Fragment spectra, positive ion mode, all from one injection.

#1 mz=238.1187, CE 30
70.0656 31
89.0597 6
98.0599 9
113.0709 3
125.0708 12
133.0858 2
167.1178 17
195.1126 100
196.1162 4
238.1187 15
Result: Composition C11H16N3O3+; not identified further. Estimated probability 0.91. RT 173 s.
Annotated peaks: 238.1187: C11H16N3O3+ (precursor) | 195.1126: C10H15N2O2+ (HNCO lost) | 167.1178: C9H15N2O+ (C2HNO2 lost) | 125.0708: C6H9N2O+ (C5H7NO2 lost) | 98.0599: C5H8NO+ (C6H8N2O2 lost) | 70.0656: C4H8N+ (C7H8N2O3 lost)

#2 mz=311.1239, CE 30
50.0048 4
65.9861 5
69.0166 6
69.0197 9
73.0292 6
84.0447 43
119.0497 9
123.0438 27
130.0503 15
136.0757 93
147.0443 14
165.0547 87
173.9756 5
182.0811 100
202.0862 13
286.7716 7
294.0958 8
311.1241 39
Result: [M+H]+, C14H18N2O6, c1cc(CC(N=C(O)CCC(N)C(=O)O)C(=O)O)ccc1O, Glutamyltyrosine [level 2]. RT 187 s.
Annotated peaks: 311.1241: C14H19N2O6+ (precursor) | 202.0862: C12H12NO2+ (C2H7NO4 lost) | 182.0811: C9H12NO3+ (C5H7NO3 lost) | 165.0547: C9H9O3+ (piece *C(Cc1ccc(O)cc1)C(=O)O) | 147.0443: C9H7O2+ (C5H12N2O4 lost) | 136.0757: C8H10NO+ tyrosine immonium | 130.0503: C5H8NO3+ (C9H11NO3 lost) | 123.0438: C7H7O2+ (C7H12N2O4 lost) | 119.0497: C8H7O+ (C6H12N2O5 lost) | 84.0447: C4H6NO+

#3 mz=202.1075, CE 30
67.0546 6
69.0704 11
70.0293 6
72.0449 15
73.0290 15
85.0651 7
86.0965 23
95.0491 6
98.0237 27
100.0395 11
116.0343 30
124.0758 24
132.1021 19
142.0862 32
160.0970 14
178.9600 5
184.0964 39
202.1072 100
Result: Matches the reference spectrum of pantothenic acid. Formula C9H17NO5, ion [M+H-H2O]+, structure CC(C)(CO)C(O)C(=O)NCCC(=O)O. RT 204 s.
Annotated peaks: 202.1072: C9H16NO4+ (precursor) | 184.0964: C9H14NO3+ (H2O lost) | 160.0970: C7H14NO3+ (C2H2O lost) | 142.0862: C7H12NO2+ (C2H4O2 lost) | 132.1021: C6H14NO2+ (C3H2O2 lost) | 124.0758: C7H10NO+ (C2H6O3 lost) | 116.0343: C4H6NO3+ (piece *C(=O)NCCC(=O)O) | 100.0395: C4H6NO2+ (C5H10O2 lost) | 98.0237: C4H4NO2+ (C5H12O2 lost) | 95.0491: C6H7O+ (C3H9NO3 lost) | 86.0965: C5H12N+ (C4H4O4 lost) | 85.0651: C5H9O+ (C4H7NO3 lost) | 73.0290: C3H5O2+ (C6H11NO2 lost) | 72.0449: C3H6NO+ (C6H10O3 lost) | 70.0293: C3H4NO+ (C6H12O3 lost) | 69.0704: C5H9+ (C4H7NO4 lost) | 67.0546: C5H7+ (C4H9NO4 lost)

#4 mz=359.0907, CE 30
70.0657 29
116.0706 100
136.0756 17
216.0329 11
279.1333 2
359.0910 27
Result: Likely formula C14H18N2O7S ([M+H]+, ion C14H19N2O7S+). Estimated probability 0.99. RT 236 s.
Annotated peaks: 359.0910: C14H19N2O7S+ (precursor) | 216.0329: C8H10NO4S+ (C6H9NO3 lost) | 136.0756: C8H10NO+ | 116.0706: C5H10NO2+ | 70.0657: C4H8N+
Chance of each structure for C14H18N2O7S [M+H]+: NC(Cc1ccc(OS(=O)(=O)O)cc1)C(=O)N1CCCC1C(=O)O (in silico) (21%) | not listed (79%)

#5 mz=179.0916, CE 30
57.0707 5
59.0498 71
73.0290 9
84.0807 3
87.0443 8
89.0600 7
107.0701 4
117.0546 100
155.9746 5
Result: Likely formula C7H14O5 ([M+H]+, ion C7H15O5+). Estimated probability 0.98. RT 244 s.
Annotated peaks: 117.0546: C5H9O3+ (C2H6O2 lost) | 107.0701: C4H11O3+ (C3H4O2 lost) | 89.0600: C4H9O2+ (C3H6O3 lost) | 87.0443: C4H7O2+ (C3H8O3 lost) | 73.0290: C3H5O2+ (C4H10O3 lost) | 59.0498: C3H7O+ (C4H8O4 lost) | 57.0707: C4H9+ (C3H6O5 lost)
Chance of each structure for C7H14O5 [M+H]+: 2-(2-hydroxyethoxy)ethyl 2-methoxyacetate, COCC(=O)OCCOCCO (7%) | methyl 2-[2-(2-hydroxyethoxy)ethoxy]acetate, COC(=O)COCCOCCO (6%) | not listed (87%)

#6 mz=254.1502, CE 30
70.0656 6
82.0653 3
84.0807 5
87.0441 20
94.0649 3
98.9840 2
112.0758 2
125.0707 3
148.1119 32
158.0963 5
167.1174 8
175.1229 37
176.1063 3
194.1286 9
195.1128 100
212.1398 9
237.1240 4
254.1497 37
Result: Tentative composition C12H20N3O3+. Estimated probability 0.72. RT 245 s.
Annotated peaks: 254.1497: C12H20N3O3+ (precursor) | 237.1240: C12H17N2O3+ (NH3 lost) | 212.1398: C10H18N3O2+ (C2H2O lost) | 195.1128: C10H15N2O2+ (C2H5NO lost) | 194.1286: C10H16N3O+ (C2H4O2 lost) | 175.1229: C11H15N2+ (CH5NO3 lost) | 167.1174: C9H15N2O+ (C3H5NO2 lost) | 158.0963: C11H12N+ (CH8N2O3 lost) | 148.1119: C10H14N+ (C2H6N2O3 lost) | 87.0441: C4H7O2+ (C8H13N3O lost) | 84.0807: C5H10N+ (C7H10N2O3 lost) | 70.0656: C4H8N+ (C8H12N2O3 lost)

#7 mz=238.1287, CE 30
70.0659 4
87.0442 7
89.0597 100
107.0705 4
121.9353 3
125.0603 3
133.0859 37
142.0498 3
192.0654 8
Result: Tentative composition C9H20NO6+. Estimated probability 0.77. RT 251 s.
Annotated peaks: 107.0705: C4H11O3+ (C5H9NO3 lost) | 89.0597: C4H9O2+ (C5H11NO4 lost) | 87.0442: C4H7O2+ (C5H13NO4 lost)

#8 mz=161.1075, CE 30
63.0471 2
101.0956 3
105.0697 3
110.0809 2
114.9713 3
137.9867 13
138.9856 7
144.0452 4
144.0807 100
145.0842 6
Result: Likely formula C10H12N2 ([M+H]+, ion C10H13N2+). Estimated probability 0.95. RT 260 s.
Annotated peaks: 144.0807: C10H10N+ (NH3 lost)
Chance of each structure for C10H12N2 [M+H]+: Tryptamine, NCCc1c[nH]c2ccccc12 (30%) | not listed (70%)

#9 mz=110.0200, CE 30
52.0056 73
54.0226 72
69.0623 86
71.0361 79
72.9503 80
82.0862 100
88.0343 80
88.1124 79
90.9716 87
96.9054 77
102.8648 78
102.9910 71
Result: No annotation. RT 269 s.

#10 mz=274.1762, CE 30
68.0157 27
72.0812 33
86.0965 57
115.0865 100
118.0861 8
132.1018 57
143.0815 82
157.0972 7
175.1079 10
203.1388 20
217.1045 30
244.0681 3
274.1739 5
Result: Likely formula C12H23N3O4 ([M+H]+, ion C12H24N3O4+). Estimated probability 0.96. RT 273 s.
Annotated peaks: 274.1739: C12H24N3O4+ (precursor) | 203.1388: C9H19N2O3+ (C3H5NO lost) | 175.1079: C7H15N2O3+ (C5H9NO lost) | 157.0972: C7H13N2O2+ (C5H11NO2 lost) | 143.0815: C6H11N2O2+ (C6H13NO2 lost) | 132.1018: C6H14NO2+ (C6H10N2O2 lost) | 118.0861: C5H12NO2+ (C7H12N2O2 lost) | 115.0865: C5H11N2O+ (C7H13NO3 lost) | 86.0965: C5H12N+ (C7H12N2O4 lost) | 72.0812: C4H10N+

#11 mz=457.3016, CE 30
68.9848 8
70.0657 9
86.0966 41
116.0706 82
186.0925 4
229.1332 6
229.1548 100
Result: Composition C22H41N4O6+; not identified further. Likely class: Carboxylic acids and derivatives. Estimated probability 0.99. RT 275 s.
Annotated peaks: 229.1548: C11H21N2O3+ | 229.1332: C14H17N2O+ | 116.0706: C5H10NO2+ | 86.0966: C5H12N+ | 70.0657: C4H8N+

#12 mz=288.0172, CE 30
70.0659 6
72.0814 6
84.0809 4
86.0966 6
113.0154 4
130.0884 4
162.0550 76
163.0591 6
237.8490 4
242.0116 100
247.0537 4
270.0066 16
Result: Likely formula C10H9NO7S ([M+H]+, ion C10H10NO7S+). Estimated probability 0.98. RT 277 s.
Annotated peaks: 270.0066: C10H8NO6S+ (H2O lost) | 242.0116: C9H8NO5S+ (CH2O2 lost) | 162.0550: C9H8NO2+ (CH2O5S lost)
Chance of each structure for C10H9NO7S [M+H]+: O=C(O)CC1C(=O)Nc2ccc(OS(=O)(=O)O)cc21 (in silico) (14%) | not listed (86%)

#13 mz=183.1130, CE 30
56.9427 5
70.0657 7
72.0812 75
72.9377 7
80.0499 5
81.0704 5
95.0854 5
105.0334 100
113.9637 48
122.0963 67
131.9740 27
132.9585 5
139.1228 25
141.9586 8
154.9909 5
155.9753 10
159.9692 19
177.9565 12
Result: Composition C9H15N2O2+; not identified further. Another ion of the same compound would help confirm this. Estimated probability 0.98. RT 277 s.
Annotated peaks: 139.1228: C8H15N2+ (CO2 lost) | 122.0963: C8H12N+ (CH3NO2 lost) | 105.0334: C7H5O+ (C2H10N2O lost) | 95.0854: C7H11+ (C2H4N2O2 lost) | 81.0704: C6H9+ (C3H6N2O2 lost) | 80.0499: C5H6N+ (C4H9NO2 lost) | 72.0812: C4H10N+ (C5H5NO2 lost) | 70.0657: C4H8N+ (C5H7NO2 lost)

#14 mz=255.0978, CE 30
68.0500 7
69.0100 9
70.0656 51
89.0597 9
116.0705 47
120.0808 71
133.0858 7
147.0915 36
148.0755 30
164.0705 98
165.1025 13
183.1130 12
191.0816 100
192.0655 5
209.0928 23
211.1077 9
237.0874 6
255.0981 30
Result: Composition C11H15N2O5+; not identified further. Likely class: Carboxylic acids and derivatives. Estimated probability 0.99. RT 280 s.
Annotated peaks: 255.0981: C11H15N2O5+ (precursor) | 237.0874: C11H13N2O4+ (H2O lost) | 211.1077: C10H15N2O3+ (CO2 lost) | 209.0928: C10H13N2O3+ (CH2O2 lost) | 192.0655: C10H10NO3+ (CH5NO2 lost) | 191.0816: C10H11N2O2+ (CH2O2 + H2O lost) | 183.1130: C9H15N2O2+ (C2O3 lost) | 165.1025: C9H13N2O+ (C2H2O4 lost) | 164.0705: C9H10NO2+ (C2H5NO3 lost) | 148.0755: C9H10NO+ (C2H5NO4 lost) | 147.0915: C9H11N2+ (C2H4O5 lost) | 120.0808: C8H10N+ (C3H5NO5 lost) | 116.0705: C5H10NO2+ (C6H5NO3 lost) | 89.0597: C4H9O2+ (C7H6N2O3 lost) | 70.0656: C4H8N+ (C7H7NO5 lost) | 68.0500: C4H6N+ (C7H9NO5 lost)

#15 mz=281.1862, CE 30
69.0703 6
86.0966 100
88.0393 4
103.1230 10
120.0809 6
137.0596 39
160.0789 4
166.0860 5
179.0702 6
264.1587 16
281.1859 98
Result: Likely formula C15H24N2O3 ([M+H]+, ion C15H25N2O3+). Estimated probability 0.97. RT 287 s.
Annotated peaks: 281.1859: C15H25N2O3+ (precursor) | 264.1587: C15H22NO3+ (NH3 lost) | 179.0702: C10H11O3+ (C5H14N2 lost) | 166.0860: C9H12NO2+ (C6H13NO lost) | 137.0596: C8H9O2+ (C7H16N2O lost) | 120.0809: C8H10N+ (C7H15NO3 lost) | 103.1230: C5H15N2+ (C10H10O3 lost) | 86.0966: C5H12N+ (C10H13NO3 lost) | 69.0703: C5H9+
Chance of each structure for C15H24N2O3 [M+H]+: COc1cc(CCC(=O)NCCCCCN)ccc1O (in silico) (21%) | not listed (79%)

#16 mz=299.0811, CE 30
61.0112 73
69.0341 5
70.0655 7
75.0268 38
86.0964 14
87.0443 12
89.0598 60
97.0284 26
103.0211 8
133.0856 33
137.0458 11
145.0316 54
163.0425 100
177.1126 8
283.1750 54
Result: Tentative: 5'-Methylthioinosine (C11H14N4O4S, [M+H]+), CSCC1OC(n2cnc3c(=O)nc[nH]c32)C(O)C1O, or a close isomer. RT 288 s.
Annotated peaks: 163.0425: C6H11O3S+ (C5H4N4O lost) | 145.0316: C6H9O2S+ (C5H6N4O2 lost) | 137.0458: C5H5N4O+ (C6H10O3S lost) | 103.0211: C4H7OS+ (C7H8N4O3 lost) | 97.0284: C5H5O2+ | 75.0268: C3H7S+ | 69.0341: C4H5O+ | 61.0112: C2H5S+

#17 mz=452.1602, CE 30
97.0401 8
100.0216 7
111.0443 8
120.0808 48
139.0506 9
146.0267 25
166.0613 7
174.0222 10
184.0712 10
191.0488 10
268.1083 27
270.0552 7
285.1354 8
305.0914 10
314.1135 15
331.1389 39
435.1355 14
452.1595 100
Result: Composition C19H26N5O6S+; not identified further. Estimated probability 0.92. RT 289 s.
Annotated peaks: 452.1595: C19H26N5O6S+ (precursor) | 331.1389: C16H19N4O4+ (C3H7NO2S lost) | 184.0712: C7H10N3O3+ | 174.0222: C6H8NO3S+ | 166.0613: C7H8N3O2+ | 146.0267: C5H8NO2S+ | 139.0506: C6H7N2O2+ | 120.0808: C8H10N+ | 111.0443: C6H7O2+ | 100.0216: C4H6NS+ | 97.0401: C4H5N2O+

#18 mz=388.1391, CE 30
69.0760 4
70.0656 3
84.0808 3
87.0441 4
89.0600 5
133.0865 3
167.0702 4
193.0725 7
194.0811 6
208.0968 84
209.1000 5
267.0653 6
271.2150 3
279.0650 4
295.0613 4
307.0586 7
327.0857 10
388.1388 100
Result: Likely formula C20H21NO7 ([M+H]+, ion C20H22NO7+). Estimated probability 0.96. RT 293 s.
Annotated peaks: 388.1388: C20H22NO7+ (precursor) | 327.0857: C18H15O6+ (C2H7NO lost) | 295.0613: C17H11O5+ (C3H11NO2 lost) | 279.0650: C17H11O4+ (C3H11NO3 lost) | 267.0653: C16H11O4+ (C4H11NO3 lost) | 208.0968: C11H14NO3+ (C9H8O4 lost) | 194.0811: C10H12NO3+ (C10H10O4 lost) | 167.0702: C9H11O3+ | 89.0600: C4H9O2+ | 87.0441: C4H7O2+
Chance of each structure for C20H21NO7 [M+H]+: COc1ccc2c(c1O)C(=O)OC2C1c2c(cc(O)c(O)c2OC)CCN1C (in silico) (12%) | COc1c(O)ccc2c1C(=O)OC2C1c2c(cc(O)c(O)c2OC)CCN1C (in silico) (3%) | not listed (85%)

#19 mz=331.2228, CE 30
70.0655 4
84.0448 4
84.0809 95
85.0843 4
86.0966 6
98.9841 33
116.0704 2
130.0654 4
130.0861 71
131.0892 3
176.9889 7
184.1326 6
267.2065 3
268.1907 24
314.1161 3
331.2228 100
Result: Likely formula C16H30N2O5 ([M+H]+, ion C16H31N2O5+). Estimated probability 0.92. RT 294 s.
Annotated peaks: 331.2228: C16H31N2O5+ (precursor) | 268.1907: C15H26NO3+ (CH5NO2 lost) | 184.1326: C10H18NO2+ (C6H13NO3 lost) | 130.0861: C6H12NO2+ | 86.0966: C5H12N+ | 84.0809: C5H10N+ | 84.0448: C4H6NO+ | 70.0655: C4H8N+
Chance of each structure for C16H30N2O5 [M+H]+: NCCCCC(NC(=O)CCCCCCCCC(=O)O)C(=O)O (in silico) (7%) | NC(CCCCNC(=O)CCCCCCCCC(=O)O)C(=O)O (in silico) (5%) | not listed (88%)

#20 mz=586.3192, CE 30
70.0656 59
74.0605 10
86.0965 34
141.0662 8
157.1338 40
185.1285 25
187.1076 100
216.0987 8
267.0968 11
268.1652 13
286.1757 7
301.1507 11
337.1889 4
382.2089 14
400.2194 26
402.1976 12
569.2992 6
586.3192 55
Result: Likely formula C25H43N7O9 ([M+H]+, ion C25H44N7O9+). Estimated probability 0.91. RT 296 s.
Annotated peaks: 586.3192: C25H44N7O9+ (precursor) | 402.1976: C16H28N5O7+ (C9H16N2O2 lost) | 400.2194: C17H30N5O6+ (C8H14N2O3 lost) | 382.2089: C17H28N5O5+ | 301.1507: C12H21N4O5+ | 286.1757: C13H24N3O4+ | 268.1652: C13H22N3O3+ | 267.0968: C12H15N2O5+ | 187.1076: C8H15N2O3+ | 185.1285: C9H17N2O2+ | 157.1338: C8H17N2O+ | 141.0662: C6H9N2O2+ | 86.0965: C5H12N+ | 74.0605: C3H8NO+ | 70.0656: C4H8N+

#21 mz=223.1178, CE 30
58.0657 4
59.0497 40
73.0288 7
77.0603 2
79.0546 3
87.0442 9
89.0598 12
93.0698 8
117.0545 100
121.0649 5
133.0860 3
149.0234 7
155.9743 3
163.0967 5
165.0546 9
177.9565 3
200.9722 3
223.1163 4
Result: Likely formula C9H18O6 ([M+H]+, ion C9H19O6+). Estimated probability 1.00. RT 298 s.
Annotated peaks: 223.1163: C9H19O6+ (precursor) | 163.0967: C7H15O4+ (C2H4O2 lost) | 121.0649: C8H9O+ (CH10O5 lost) | 117.0545: C5H9O3+ (C4H10O3 lost) | 93.0698: C7H9+ (C2H10O6 lost) | 89.0598: C4H9O2+ (C5H10O4 lost) | 87.0442: C4H7O2+ (C5H12O4 lost) | 73.0288: C3H5O2+ (C6H14O4 lost) | 59.0497: C3H7O+ (C6H12O5 lost)
Chance of each structure for C9H18O6 [M+H]+: methyl 2-[2-[2-(2-hydroxyethoxy)ethoxy]ethoxy]acetate, COC(=O)COCCOCCOCCO (9%) | 2-[2-(2-hydroxyethoxy)ethoxy]ethyl 2-methoxyacetate, COCC(=O)OCCOCCOCCO (4%) | not listed (87%)

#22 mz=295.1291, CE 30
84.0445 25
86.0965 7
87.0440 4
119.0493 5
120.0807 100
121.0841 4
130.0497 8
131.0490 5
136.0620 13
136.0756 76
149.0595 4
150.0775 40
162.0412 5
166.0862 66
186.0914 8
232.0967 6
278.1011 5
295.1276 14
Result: Tentative: Glutamylphenylalanine (C14H18N2O5, [M+H]+), NC(CCC(=O)NC(Cc1ccccc1)C(=O)O)C(=O)O, or a close isomer. RT 303 s.
Annotated peaks: 295.1276: C14H19N2O5+ (precursor) | 232.0967: C13H14NO3+ (CH5NO2 lost) | 186.0914: C12H12NO+ (C2H7NO4 lost) | 166.0862: C9H12NO2+ (C5H7NO3 lost) | 149.0595: C9H9O2+ (C5H10N2O3 lost) | 131.0490: C9H7O+ (C5H12N2O4 lost) | 130.0497: C5H8NO3+ (C9H11NO2 lost) | 120.0807: C8H10N+ (C6H9NO5 lost) | 84.0445: C4H6NO+

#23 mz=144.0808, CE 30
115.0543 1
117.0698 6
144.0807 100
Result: Composition C10H10N+; not identified further. Estimated probability 1.00. RT 305 s.
Annotated peaks: 144.0807: C10H10N+ (precursor) | 117.0698: C9H9+ (HCN lost) | 115.0543: C9H7+ (CH3N lost)

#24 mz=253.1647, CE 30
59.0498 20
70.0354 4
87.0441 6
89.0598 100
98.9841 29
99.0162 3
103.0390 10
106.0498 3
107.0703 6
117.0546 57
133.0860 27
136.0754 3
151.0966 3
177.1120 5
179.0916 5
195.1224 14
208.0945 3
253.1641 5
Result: Composition C11H25O6+; not identified further. Estimated probability 1.00. RT 306 s.
Annotated peaks: 253.1641: C11H25O6+ (precursor) | 195.1224: C8H19O5+ (C3H6O lost) | 179.0916: C7H15O5+ (C4H10O lost) | 177.1120: C8H17O4+ (C3H8O2 lost) | 117.0546: C5H9O3+ (C6H16O3 lost) | 107.0703: C4H11O3+ (C7H14O3 lost) | 103.0390: C4H7O3+ (C7H18O3 lost) | 89.0598: C4H9O2+ (C7H16O4 lost) | 87.0441: C4H7O2+ (C7H18O4 lost) | 59.0498: C3H7O+ (C8H18O5 lost)

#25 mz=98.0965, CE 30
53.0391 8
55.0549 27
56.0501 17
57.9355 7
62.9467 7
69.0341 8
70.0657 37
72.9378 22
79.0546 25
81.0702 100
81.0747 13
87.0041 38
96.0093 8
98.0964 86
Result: Composition C6H12N+; not identified further. Estimated probability 0.99. RT 306 s.
Annotated peaks: 98.0964: C6H12N+ (precursor) | 81.0702: C6H9+ (NH3 lost) | 70.0657: C4H8N+ (C2H4 lost) | 56.0501: C3H6N+ (C3H6 lost) | 55.0549: C4H7+ (C2H5N lost) | 53.0391: C4H5+ (C2H7N lost)

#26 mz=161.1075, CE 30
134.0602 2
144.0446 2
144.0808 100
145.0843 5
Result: Composition C10H13N2+; not identified further. Estimated probability 0.91. RT 309 s.
Annotated peaks: 144.0808: C10H10N+ (NH3 lost)

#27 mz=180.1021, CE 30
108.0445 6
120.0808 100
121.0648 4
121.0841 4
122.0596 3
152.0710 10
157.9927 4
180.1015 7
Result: Likely formula C10H13NO2 ([M+H]+, ion C10H14NO2+). Estimated probability 0.93. RT 312 s.
Annotated peaks: 180.1015: C10H14NO2+ (precursor) | 152.0710: C8H10NO2+ (C2H4 lost) | 121.0648: C8H9O+ (C2H5NO lost) | 120.0808: C8H10N+ (C2H4O2 lost) | 108.0445: C6H6NO+ (C4H8O lost)
Chance of each structure for C10H13NO2 [M+H]+: N-[4-(2-hydroxyethyl)phenyl]acetamide, CC(=O)Nc1ccc(CCO)cc1 (6%) | Methyl l-phenylalaninate, COC(=O)C(N)Cc1ccccc1 (4%) | not listed (90%)

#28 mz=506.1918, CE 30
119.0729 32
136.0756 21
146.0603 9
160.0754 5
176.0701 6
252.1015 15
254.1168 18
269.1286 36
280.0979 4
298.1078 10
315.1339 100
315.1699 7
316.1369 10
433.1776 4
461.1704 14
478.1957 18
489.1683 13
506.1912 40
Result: Likely formula C27H27N3O7 ([M+H]+, ion C27H28N3O7+). Estimated probability 0.97. RT 315 s.
Annotated peaks: 506.1912: C27H28N3O7+ (precursor) | 478.1957: C26H28N3O6+ (CO lost) | 461.1704: C26H25N2O6+ (CH3NO lost) | 315.1699: C18H23N2O3+ (C9H5NO4 lost) | 315.1339: C17H19N2O4+ (C10H9NO3 lost) | 298.1078: C17H16NO4+ | 280.0979: C17H14NO3+ | 269.1286: C16H17N2O2+ | 254.1168: C16H16NO2+ | 252.1015: C16H14NO2+ | 176.0701: C10H10NO2+ | 160.0754: C10H10NO+ | 146.0603: C9H8NO+ | 136.0756: C8H10NO+ | 119.0729: C8H9N+•
Chance of each structure for C27H27N3O7 [M+H]+: NC1Cc2ccc(O)c(c2)Oc2ccc(cc2)CC(C(=O)O)NC(=O)C(Cc2ccc(O)cc2)NC1=O (in silico) (14%) | NC1Cc2ccc(cc2)Oc2cc(ccc2O)CC(C(=O)O)N=C(O)C(Cc2ccc(O)cc2)N=C1O (in silico) (3%) | not listed (83%)

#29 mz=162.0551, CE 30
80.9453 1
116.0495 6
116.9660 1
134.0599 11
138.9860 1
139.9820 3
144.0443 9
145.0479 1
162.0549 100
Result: Composition C9H8NO2+; not identified further. Possibly formed in the source. Estimated probability 1.00. RT 317 s.
Annotated peaks: 162.0549: C9H8NO2+ (precursor) | 144.0443: C9H6NO+ (H2O lost) | 134.0599: C8H8NO+ (CO lost) | 116.0495: C8H6N+ (CH2O2 lost)

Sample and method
Mass spectrometer: Thermo Scientific Q Exactive Plus
